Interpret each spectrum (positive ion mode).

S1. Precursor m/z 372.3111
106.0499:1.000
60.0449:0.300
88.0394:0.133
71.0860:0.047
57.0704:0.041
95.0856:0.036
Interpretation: Ser-C18:0, C21H41NO4, [M+H]+, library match (level 2). SMILES CCCCCCCCCCCCCCCCCC(=O)NC(CO)C(=O)O Branching and double-bond position are not determined by this spectrum. RT = 7.6 min.
Fragment ions: m/z 57.0704 C4H9+; m/z 60.0449 C2H6NO+; m/z 71.0860 C5H11+; m/z 88.0394 C3H6NO2+; m/z 95.0856 C7H11+; m/z 106.0499 C3H8NO3+

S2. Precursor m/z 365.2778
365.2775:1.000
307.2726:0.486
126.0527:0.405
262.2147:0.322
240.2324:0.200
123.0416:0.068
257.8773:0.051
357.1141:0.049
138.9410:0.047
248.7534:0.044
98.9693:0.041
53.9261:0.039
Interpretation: [M+Na]+ of C19H38N2O3: Lauramidopropyl betaine, CCCCCCCCCCCC(=O)NCCC[N+](C)(C)CC(=O)[O-], or an isomer much like it. RT = 4.9 min.
Candidates for C19H38N2O3 [M+Na]+, with the chance of each: Lauramidopropyl betaine, CCCCCCCCCCCC(=O)NCCC[N+](C)(C)CC(=O)[O-]: 0.92; not listed: 0.08
Fragment ions: m/z 123.0416 C5H8NaO2+; m/z 126.0527 C4H9NNaO2+; m/z 240.2324 C15H30NO+; m/z 262.2147 C15H29NNaO+; m/z 307.2726 C17H36N2NaO+ (C2H2O2 lost); m/z 365.2775 C19H38N2NaO3+ (precursor)

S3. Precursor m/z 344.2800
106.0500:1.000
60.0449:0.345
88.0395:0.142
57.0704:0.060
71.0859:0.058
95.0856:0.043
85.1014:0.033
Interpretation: Putatively Ser-C16:0 (C19H37NO4, [M+H]+): CCCCCCCCCCCCCCCC(=O)NC(CO)C(=O)O Chain, branch and double-bond positions are not determined. RT = 6.9 min.
Fragment ions: m/z 57.0704 C4H9+; m/z 60.0449 C2H6NO+; m/z 71.0859 C5H11+; m/z 85.1014 C6H13+; m/z 88.0395 C3H6NO2+; m/z 95.0856 C7H11+; m/z 106.0500 C3H8NO3+

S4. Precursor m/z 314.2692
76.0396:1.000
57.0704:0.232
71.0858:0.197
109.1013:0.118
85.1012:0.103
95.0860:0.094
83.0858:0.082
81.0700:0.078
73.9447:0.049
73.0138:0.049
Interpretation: Level 2: N-palmitoylglycine | C18H35NO3 | [M+H]+ | C(C)CCCCCCCCCCCCCC(=O)NCC(=O)O Chain isomers are possible. RT = 7.2 min.
Fragment ions: m/z 57.0704 C4H9+; m/z 71.0858 C5H11+; m/z 76.0396 C2H6NO2+; m/z 81.0700 C6H9+; m/z 83.0858 C6H11+; m/z 85.1012 C6H13+; m/z 95.0860 C7H11+; m/z 109.1013 C8H13+

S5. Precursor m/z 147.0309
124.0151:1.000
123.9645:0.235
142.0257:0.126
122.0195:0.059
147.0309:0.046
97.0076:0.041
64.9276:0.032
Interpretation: Not annotated. RT = 5.8 min

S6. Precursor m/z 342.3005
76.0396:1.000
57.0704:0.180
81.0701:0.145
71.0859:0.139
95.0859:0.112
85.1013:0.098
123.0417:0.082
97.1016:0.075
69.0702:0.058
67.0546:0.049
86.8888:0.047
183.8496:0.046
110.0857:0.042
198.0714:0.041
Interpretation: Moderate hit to N-Stearoylglycine, CCCCCCCCCCCCCCCCCC(=O)NCC(=O)O; C20H39NO3 as [M+H]+. The formula is firmer than the structure. Chain, branch and double-bond positions are not determined. RT = 7.9 min.
Fragment ions: m/z 57.0704 C4H9+; m/z 67.0546 C5H7+; m/z 69.0702 C5H9+; m/z 71.0859 C5H11+; m/z 76.0396 C2H6NO2+; m/z 81.0701 C6H9+; m/z 85.1013 C6H13+; m/z 95.0859 C7H11+; m/z 97.1016 C7H13+

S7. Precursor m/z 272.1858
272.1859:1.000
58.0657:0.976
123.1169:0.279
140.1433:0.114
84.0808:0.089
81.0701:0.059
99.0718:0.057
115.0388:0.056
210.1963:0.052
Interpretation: The ion is C14H26NO4+. Likely class: Fatty Acyls. RT = 2.1 min.
Fragment ions: m/z 58.0657 C3H8N+; m/z 81.0701 C6H9+; m/z 84.0808 C5H10N+; m/z 115.0388 C5H7O3+; m/z 123.1169 C9H15+; m/z 140.1433 C9H18N+; m/z 272.1859 C14H26NO4+ (precursor)

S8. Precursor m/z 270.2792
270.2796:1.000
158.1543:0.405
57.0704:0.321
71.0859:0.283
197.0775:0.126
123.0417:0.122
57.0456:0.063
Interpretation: Ion C17H36NO+, likely [M+H]+ of C17H35NO; structure open. RT = 7.7 min.
Candidates for C17H35NO [M+H]+, with the chance of each: N,N-bis(2-ethylhexyl)formamide, CCCCC(CC)CN(C=O)CC(CC)CCCC: 0.28; N,N-dioctylformamide, CCCCCCCCN(C=O)CCCCCCCC: 0.06; N-octylnonanamide, CCCCCCCCNC(=O)CCCCCCCC: 0.04; not listed: 0.62
Fragment ions: m/z 57.0704 C4H9+; m/z 71.0859 C5H11+; m/z 158.1543 C9H20NO+; m/z 270.2796 C17H36NO+ (precursor)

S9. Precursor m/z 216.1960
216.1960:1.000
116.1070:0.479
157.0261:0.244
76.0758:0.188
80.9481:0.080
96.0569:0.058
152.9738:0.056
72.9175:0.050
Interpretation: Ion C12H26NO2+, likely [M+H]+ of C12H25NO2; structure open. RT = 0.4 min.
Candidates for C12H25NO2 [M+H]+, with the chance of each: 1-(2-hydroxypropyl)-2,2,6,6-tetramethylpiperidin-4-ol, CC(O)CN1C(C)(C)CC(O)CC1(C)C: 0.46; 1-(2-methoxyethyl)-2,2,6,6-tetramethylpiperidin-4-ol, COCCN1C(C)(C)CC(O)CC1(C)C: 0.04; 1-(3-hydroxypropyl)-2,2,6,6-tetramethylpiperidin-4-ol, CC1(C)CC(O)CC(C)(C)N1CCCO (in silico): 0.04; 2,2,6,6-tetramethyl-1-propan-2-yloxypiperidin-4-ol, CC(C)ON1C(C)(C)CC(O)CC1(C)C: 0.03; not listed: 0.43
Fragment ions: m/z 76.0758 C3H10NO+; m/z 116.1070 C6H14NO+; m/z 216.1960 C12H26NO2+ (precursor)

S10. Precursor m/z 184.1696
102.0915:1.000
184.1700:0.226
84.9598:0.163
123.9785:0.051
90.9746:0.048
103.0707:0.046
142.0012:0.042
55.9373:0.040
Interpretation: Ion C11H22NO+, likely [M+H]+ of C11H21NO; structure open. RT = 0.5 min.
Fragment ions: m/z 102.0915 C5H12NO+ (C6H10 lost); m/z 184.1700 C11H22NO+ (precursor)

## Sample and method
Acquired on: Q Exactive
Method: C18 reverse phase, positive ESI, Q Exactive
Run type: blank
Project: SD Zoo - Rhino fecal samples 2019
Keywords: Rhino, fecal
Accession: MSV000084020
